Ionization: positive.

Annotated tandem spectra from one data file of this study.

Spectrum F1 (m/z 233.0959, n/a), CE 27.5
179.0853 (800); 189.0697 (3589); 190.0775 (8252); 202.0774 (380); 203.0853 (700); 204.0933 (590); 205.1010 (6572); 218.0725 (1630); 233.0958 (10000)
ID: C17H13O+; most likely C17H12O as [M+H]+. No structure assigned.
Peak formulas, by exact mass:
  233.0958 C17H13O+ precursor
  218.0725 C16H10O+•
  205.1010 C16H13+ (loss of CO)
  203.0853 C16H11+ (loss of CH2O)
  190.0775 C15H10+•
  189.0697 C15H9+ (loss of C2H4O)
  179.0853 C14H11+ (loss of C3H2O)

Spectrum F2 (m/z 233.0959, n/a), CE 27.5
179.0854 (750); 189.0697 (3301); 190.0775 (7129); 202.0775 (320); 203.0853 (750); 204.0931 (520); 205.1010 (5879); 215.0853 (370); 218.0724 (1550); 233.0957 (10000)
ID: C17H13O+; most likely C17H12O as [M+H]+. No structure assigned.
Peak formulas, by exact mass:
  233.0957 C17H13O+ precursor
  218.0724 C16H10O+•
  215.0853 C17H11+ (loss of H2O)
  205.1010 C16H13+ (loss of CO)
  203.0853 C16H11+ (loss of CH2O)
  190.0775 C15H10+•
  189.0697 C15H9+ (loss of C2H4O)
  179.0854 C14H11+ (loss of C3H2O)

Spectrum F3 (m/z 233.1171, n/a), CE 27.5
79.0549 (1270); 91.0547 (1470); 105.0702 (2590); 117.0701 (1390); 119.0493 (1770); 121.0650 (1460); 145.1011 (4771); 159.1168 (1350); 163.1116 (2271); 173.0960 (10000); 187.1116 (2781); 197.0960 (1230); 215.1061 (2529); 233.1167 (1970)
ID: Ion formula C14H17O3+; adduct and structure open.
Peak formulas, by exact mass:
  233.1167 C14H17O3+ precursor
  215.1061 C14H15O2+ (loss of H2O)
  197.0960 C14H13O+ (loss of 2 H2O)
  187.1116 C13H15O+ (loss of CH2O2)
  173.0960 C12H13O+ (loss of C2H4O2)
  163.1116 C11H15O+ (loss of C3H2O2)
  159.1168 C12H15+ (loss of C2H2O3)
  145.1011 C11H13+ (loss of C3H4O3)
  121.0650 C8H9O+
  119.0493 C8H7O+
  117.0701 C9H9+
  105.0702 C8H9+
  91.0547 C7H7+
  79.0549 C6H7+

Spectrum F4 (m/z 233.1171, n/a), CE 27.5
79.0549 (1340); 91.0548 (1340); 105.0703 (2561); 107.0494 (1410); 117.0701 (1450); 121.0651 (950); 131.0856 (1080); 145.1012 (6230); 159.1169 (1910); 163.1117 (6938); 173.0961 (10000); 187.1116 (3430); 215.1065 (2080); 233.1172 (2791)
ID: Ion formula C14H17O3+; adduct and structure open.
Peak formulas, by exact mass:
  233.1172 C14H17O3+ precursor
  215.1065 C14H15O2+ (loss of H2O)
  187.1116 C13H15O+ (loss of CH2O2)
  173.0961 C12H13O+ (loss of C2H4O2)
  163.1117 C11H15O+ (loss of C3H2O2)
  159.1169 C12H15+ (loss of C2H2O3)
  145.1012 C11H13+ (loss of C3H4O3)
  131.0856 C10H11+
  121.0651 C8H9O+
  117.0701 C9H9+
  107.0494 C7H7O+
  105.0703 C8H9+
  91.0548 C7H7+
  79.0549 C6H7+

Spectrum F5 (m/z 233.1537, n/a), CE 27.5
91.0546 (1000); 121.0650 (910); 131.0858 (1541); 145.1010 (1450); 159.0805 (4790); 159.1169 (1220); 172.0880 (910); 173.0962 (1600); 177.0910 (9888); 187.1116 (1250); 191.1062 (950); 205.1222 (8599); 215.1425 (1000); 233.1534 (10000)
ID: Ion formula C15H21O2+; adduct and structure open.
Peak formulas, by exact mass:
  233.1534 C15H21O2+ precursor
  215.1425 C15H19O+ (loss of H2O)
  205.1222 C13H17O2+ (loss of C2H4)
  191.1062 C12H15O2+ (loss of C3H6)
  187.1116 C13H15O+ (loss of C2H6O)
  177.0910 C11H13O2+ (loss of C4H8)
  173.0962 C12H13O+ (loss of C3H8O)
  159.1169 C12H15+ (loss of C3H6O2)
  159.0805 C11H11O+ (loss of C4H10O)
  145.1010 C11H13+ (loss of C4H8O2)
  131.0858 C10H11+
  121.0650 C8H9O+
  91.0546 C7H7+

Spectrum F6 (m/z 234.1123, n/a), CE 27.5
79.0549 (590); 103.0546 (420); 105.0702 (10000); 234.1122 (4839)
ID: Ion formula C13H16NO3+; adduct and structure open.
Peak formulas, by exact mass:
  234.1122 C13H16NO3+ precursor
  105.0702 C8H9+
  103.0546 C8H7+
  79.0549 C6H7+

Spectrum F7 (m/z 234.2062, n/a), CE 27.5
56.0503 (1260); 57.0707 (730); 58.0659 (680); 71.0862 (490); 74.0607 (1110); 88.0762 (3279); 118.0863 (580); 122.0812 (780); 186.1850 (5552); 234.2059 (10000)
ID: Ion formula C12H28NO3+; adduct and structure open.
Peak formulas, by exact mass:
  234.2059 C12H28NO3+ precursor
  186.1850 C11H24NO+ (loss of CH4O2)
  122.0812 C4H12NO3+
  118.0863 C5H12NO2+
  88.0762 C4H10NO+
  74.0607 C3H8NO+
  71.0862 C5H11+
  58.0659 C3H8N+
  57.0707 C4H9+
  56.0503 C3H6N+

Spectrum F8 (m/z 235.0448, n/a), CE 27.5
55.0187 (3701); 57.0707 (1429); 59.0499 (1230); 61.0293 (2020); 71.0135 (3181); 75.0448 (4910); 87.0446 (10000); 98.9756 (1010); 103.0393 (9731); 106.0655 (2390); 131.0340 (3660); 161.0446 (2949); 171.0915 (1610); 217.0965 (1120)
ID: C8H11O8+; most likely C8H10O8 as [M+H]+. No structure assigned.
Peak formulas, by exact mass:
  161.0446 C6H9O5+ (loss of C2H2O3)
  131.0340 C5H7O4+
  103.0393 C4H7O3+
  87.0446 C4H7O2+
  75.0448 C3H7O2+
  71.0135 C3H3O2+
  61.0293 C2H5O2+
  59.0499 C3H7O+
  57.0707 C4H9+
  55.0187 C3H3O+
Candidates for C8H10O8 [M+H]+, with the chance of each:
  31% dimethyl 2,3-diformyloxybutanedioate, COC(=O)C(OC=O)C(OC=O)C(=O)OC
  7% 2-O-[2-(2-methoxy-2-oxoacetyl)oxyethyl] 1-O-methyl oxalate, COC(=O)C(=O)OCCOC(=O)C(=O)OC
  3% 2,3,4-triformyloxybutyl formate, O=COCC(OC=O)C(COC=O)OC=O
  59% other

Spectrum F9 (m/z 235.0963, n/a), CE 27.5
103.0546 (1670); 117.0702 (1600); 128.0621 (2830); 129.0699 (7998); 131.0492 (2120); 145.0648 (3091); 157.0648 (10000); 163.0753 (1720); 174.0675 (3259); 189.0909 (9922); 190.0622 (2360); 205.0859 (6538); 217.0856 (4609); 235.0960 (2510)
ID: Ion formula C13H15O4+; adduct and structure open.
Peak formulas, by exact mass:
  235.0960 C13H15O4+ precursor
  217.0856 C13H13O3+ (loss of H2O)
  205.0859 C12H13O3+ (loss of CH2O)
  190.0622 C11H10O3+•
  189.0909 C12H13O2+ (loss of CH2O2)
  174.0675 C11H10O2+•
  163.0753 C10H11O2+ (loss of C3H4O2)
  157.0648 C11H9O+ (loss of C2H6O3)
  145.0648 C10H9O+ (loss of C3H6O3)
  131.0492 C9H7O+
  129.0699 C10H9+
  128.0621 C10H8+•
  117.0702 C9H9+
  103.0546 C8H7+

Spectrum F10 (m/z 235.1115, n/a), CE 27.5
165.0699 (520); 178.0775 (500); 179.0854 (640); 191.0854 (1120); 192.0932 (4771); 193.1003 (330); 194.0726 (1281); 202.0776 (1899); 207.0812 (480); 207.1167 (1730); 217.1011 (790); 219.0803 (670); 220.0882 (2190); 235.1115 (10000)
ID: Ion formula C17H15O+; adduct and structure open.
Peak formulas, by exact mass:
  235.1115 C17H15O+ precursor
  220.0882 C16H12O+•
  219.0803 C16H11O+ (loss of CH4)
  217.1011 C17H13+ (loss of H2O)
  207.1167 C16H15+ (loss of CO)
  207.0812 C15H11O+ (loss of C2H4)
  202.0776 C16H10+•
  194.0726 C14H10O+•
  192.0932 C15H12+•
  191.0854 C15H11+ (loss of C2H4O)
  179.0854 C14H11+ (loss of C3H4O)
  178.0775 C14H10+•
  165.0699 C13H9+ (loss of C4H6O)

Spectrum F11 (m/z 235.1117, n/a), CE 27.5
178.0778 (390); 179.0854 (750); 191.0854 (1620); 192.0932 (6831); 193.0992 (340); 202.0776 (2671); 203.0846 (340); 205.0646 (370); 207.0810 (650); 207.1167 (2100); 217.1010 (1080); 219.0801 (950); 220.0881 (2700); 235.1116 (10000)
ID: Ion formula C17H15O+; adduct and structure open.
Peak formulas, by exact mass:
  235.1116 C17H15O+ precursor
  220.0881 C16H12O+•
  219.0801 C16H11O+ (loss of CH4)
  217.1010 C17H13+ (loss of H2O)
  207.1167 C16H15+ (loss of CO)
  207.0810 C15H11O+ (loss of C2H4)
  205.0646 C15H9O+ (loss of C2H6)
  202.0776 C16H10+•
  192.0932 C15H12+•
  191.0854 C15H11+ (loss of C2H4O)
  179.0854 C14H11+ (loss of C3H4O)

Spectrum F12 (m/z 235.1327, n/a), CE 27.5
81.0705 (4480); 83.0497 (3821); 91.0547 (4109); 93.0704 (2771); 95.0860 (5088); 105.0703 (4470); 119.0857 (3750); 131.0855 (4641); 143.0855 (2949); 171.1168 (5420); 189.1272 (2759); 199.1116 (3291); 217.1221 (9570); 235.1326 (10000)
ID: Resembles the [M+H]+ spectrum of parthenolide (C=C1C(=O)OC2C1CCC(C)=CCCC1(C)OC21, m/z 249.1485); the precursor differs by -CH2. (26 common, 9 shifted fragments) So [M+H]+ of C14H18O3. Likely change: one CH2 fewer (demethylated form or lower homolog). The link is tentative.
Peak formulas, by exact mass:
  235.1326 C14H19O3+ precursor
  217.1221 C14H17O2+ (loss of H2O)
  199.1116 C14H15O+ (loss of 2 H2O)
  189.1272 C13H17O+ (loss of CH2O2)
  171.1168 C13H15+ (loss of CH2O2 + H2O)
  143.0855 C11H11+ (loss of C3H8O3)
  131.0855 C10H11+
  119.0857 C9H11+
  105.0703 C8H9+
  95.0860 C7H11+
  93.0704 C7H9+
  91.0547 C7H7+
  81.0705 C6H9+

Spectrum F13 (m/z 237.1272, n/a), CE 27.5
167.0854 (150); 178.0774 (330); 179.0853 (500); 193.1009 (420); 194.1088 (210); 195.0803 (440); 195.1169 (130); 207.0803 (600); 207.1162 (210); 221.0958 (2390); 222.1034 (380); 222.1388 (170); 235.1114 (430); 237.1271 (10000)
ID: Ion formula C17H17O+; adduct and structure open.
Peak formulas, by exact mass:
  237.1271 C17H17O+ precursor
  222.1034 C16H14O+•
  221.0958 C16H13O+ (loss of CH4)
  207.1162 C16H15+ (loss of CH2O)
  207.0803 C15H11O+ (loss of C2H6)
  195.1169 C15H15+ (loss of C2H2O)
  195.0803 C14H11O+ (loss of C3H6)
  193.1009 C15H13+ (loss of C2H4O)
  179.0853 C14H11+ (loss of C3H6O)
  178.0774 C14H10+•
  167.0854 C13H11+ (loss of C4H6O)

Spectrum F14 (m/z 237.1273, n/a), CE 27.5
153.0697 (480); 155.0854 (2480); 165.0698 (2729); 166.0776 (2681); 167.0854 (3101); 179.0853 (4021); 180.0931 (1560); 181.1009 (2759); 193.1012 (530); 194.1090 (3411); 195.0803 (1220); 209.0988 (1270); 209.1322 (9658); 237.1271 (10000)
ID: Ion formula C17H17O+; adduct and structure open.
Peak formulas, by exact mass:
  237.1271 C17H17O+ precursor
  209.1322 C16H17+ (loss of CO)
  195.0803 C14H11O+ (loss of C3H6)
  194.1090 C15H14+•
  193.1012 C15H13+ (loss of C2H4O)
  181.1009 C14H13+ (loss of C3H4O)
  180.0931 C14H12+•
  179.0853 C14H11+ (loss of C3H6O)
  167.0854 C13H11+ (loss of C4H6O)
  166.0776 C13H10+•
  165.0698 C13H9+ (loss of C4H8O)
  155.0854 C12H11+ (loss of C5H6O)
  153.0697 C12H9+ (loss of C5H8O)

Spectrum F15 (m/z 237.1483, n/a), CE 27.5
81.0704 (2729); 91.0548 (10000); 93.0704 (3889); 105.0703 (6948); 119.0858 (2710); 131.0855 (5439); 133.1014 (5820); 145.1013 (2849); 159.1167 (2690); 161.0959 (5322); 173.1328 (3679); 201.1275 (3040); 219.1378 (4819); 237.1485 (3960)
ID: Ion formula C14H21O3+; adduct and structure open.
Peak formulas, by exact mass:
  237.1485 C14H21O3+ precursor
  219.1378 C14H19O2+ (loss of H2O)
  201.1275 C14H17O+ (loss of 2 H2O)
  173.1328 C13H17+ (loss of CH2O2 + H2O)
  161.0959 C11H13O+ (loss of C3H8O2)
  159.1167 C12H15+ (loss of C2H6O3)
  145.1013 C11H13+ (loss of C3H8O3)
  133.1014 C10H13+
  131.0855 C10H11+
  119.0858 C9H11+
  105.0703 C8H9+
  93.0704 C7H9+
  91.0548 C7H7+
  81.0704 C6H9+

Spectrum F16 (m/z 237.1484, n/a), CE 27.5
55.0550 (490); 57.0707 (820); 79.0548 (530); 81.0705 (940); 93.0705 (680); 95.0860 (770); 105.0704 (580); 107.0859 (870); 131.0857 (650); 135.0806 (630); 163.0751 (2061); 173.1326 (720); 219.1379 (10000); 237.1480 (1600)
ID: C14H21O3+; most likely C14H20O3 as [M+H]+. No structure assigned.
Peak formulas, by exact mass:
  237.1480 C14H21O3+ precursor
  219.1379 C14H19O2+ (loss of H2O)
  173.1326 C13H17+ (loss of CH2O2 + H2O)
  163.0751 C10H11O2+ (loss of C4H10O)
  135.0806 C9H11O+
  131.0857 C10H11+
  107.0859 C8H11+
  105.0704 C8H9+
  95.0860 C7H11+
  93.0705 C7H9+
  81.0705 C6H9+
  79.0548 C6H7+
  57.0707 C4H9+
  55.0550 C4H7+
Candidates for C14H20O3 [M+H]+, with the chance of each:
  7% Cc1c(O)c(CO)c(C)c2c1CCC(C)(C)O2
  5% Cc1c(O)c(CO)cc2c1C(C)CC(C)(C)O2
  88% other

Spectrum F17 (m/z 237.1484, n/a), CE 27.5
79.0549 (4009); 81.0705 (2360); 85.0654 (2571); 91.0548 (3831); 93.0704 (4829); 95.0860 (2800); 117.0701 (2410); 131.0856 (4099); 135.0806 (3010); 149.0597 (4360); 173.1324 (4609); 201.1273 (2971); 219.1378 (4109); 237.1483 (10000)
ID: Level 3: related to the [M+H-H2O]+ ion of 2-(6-hydroxy-6-methyloctyl)-2H-furan-5-one, CCC(C)(O)CCCCCC1C=CC(=O)O1, with +CO (+27.9949 Da). (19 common, 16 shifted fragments) Ion formula C14H21O3+. The link is tentative.
Peak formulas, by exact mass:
  237.1483 C14H21O3+ precursor
  219.1378 C14H19O2+ (loss of H2O)
  201.1273 C14H17O+ (loss of 2 H2O)
  173.1324 C13H17+ (loss of CH2O2 + H2O)
  149.0597 C9H9O2+ (loss of C5H12O)
  135.0806 C9H11O+
  131.0856 C10H11+
  117.0701 C9H9+
  95.0860 C7H11+
  93.0704 C7H9+
  91.0548 C7H7+
  85.0654 C5H9O+
  81.0705 C6H9+
  79.0549 C6H7+

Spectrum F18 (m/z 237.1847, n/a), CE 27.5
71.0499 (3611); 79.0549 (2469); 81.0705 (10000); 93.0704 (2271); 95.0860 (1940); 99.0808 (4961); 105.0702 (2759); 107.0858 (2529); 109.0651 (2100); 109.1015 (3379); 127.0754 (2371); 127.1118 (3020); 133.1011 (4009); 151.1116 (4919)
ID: Ion formula C15H25O2+; adduct and structure open.
Peak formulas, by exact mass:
  151.1116 C10H15O+ (loss of C5H10O)
  133.1011 C10H13+
  127.1118 C8H15O+
  127.0754 C7H11O2+
  109.1015 C8H13+
  109.0651 C7H9O+
  107.0858 C8H11+
  105.0702 C8H9+
  99.0808 C6H11O+
  95.0860 C7H11+
  93.0704 C7H9+
  81.0705 C6H9+
  79.0549 C6H7+
  71.0499 C4H7O+

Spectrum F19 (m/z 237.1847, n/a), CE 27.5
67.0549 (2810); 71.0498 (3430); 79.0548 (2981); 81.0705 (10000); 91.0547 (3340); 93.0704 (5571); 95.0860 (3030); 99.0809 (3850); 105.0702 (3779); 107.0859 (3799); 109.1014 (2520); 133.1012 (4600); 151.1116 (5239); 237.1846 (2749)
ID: Ion formula C15H25O2+; adduct and structure open.
Peak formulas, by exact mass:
  237.1846 C15H25O2+ precursor
  151.1116 C10H15O+ (loss of C5H10O)
  133.1012 C10H13+
  109.1014 C8H13+
  107.0859 C8H11+
  105.0702 C8H9+
  99.0809 C6H11O+
  95.0860 C7H11+
  93.0704 C7H9+
  91.0547 C7H7+
  81.0705 C6H9+
  79.0548 C6H7+
  71.0498 C4H7O+
  67.0549 C5H7+

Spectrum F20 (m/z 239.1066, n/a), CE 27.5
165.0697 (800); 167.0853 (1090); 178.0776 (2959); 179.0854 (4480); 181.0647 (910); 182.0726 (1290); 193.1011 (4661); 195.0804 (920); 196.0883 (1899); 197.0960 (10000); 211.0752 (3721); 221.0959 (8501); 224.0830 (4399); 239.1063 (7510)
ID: Ion formula C16H15O2+; adduct and structure open.
Peak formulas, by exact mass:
  239.1063 C16H15O2+ precursor
  224.0830 C15H12O2+•
  221.0959 C16H13O+ (loss of H2O)
  211.0752 C14H11O2+ (loss of C2H4)
  197.0960 C14H13O+ (loss of C2H2O)
  196.0883 C14H12O+•
  195.0804 C14H11O+ (loss of C2H4O)
  193.1011 C15H13+ (loss of CH2O2)
  182.0726 C13H10O+•
  181.0647 C13H9O+ (loss of C3H6O)
  179.0854 C14H11+ (loss of C2H4O2)
  178.0776 C14H10+•
  167.0853 C13H11+ (loss of C3H4O2)
  165.0697 C13H9+ (loss of C3H6O2)
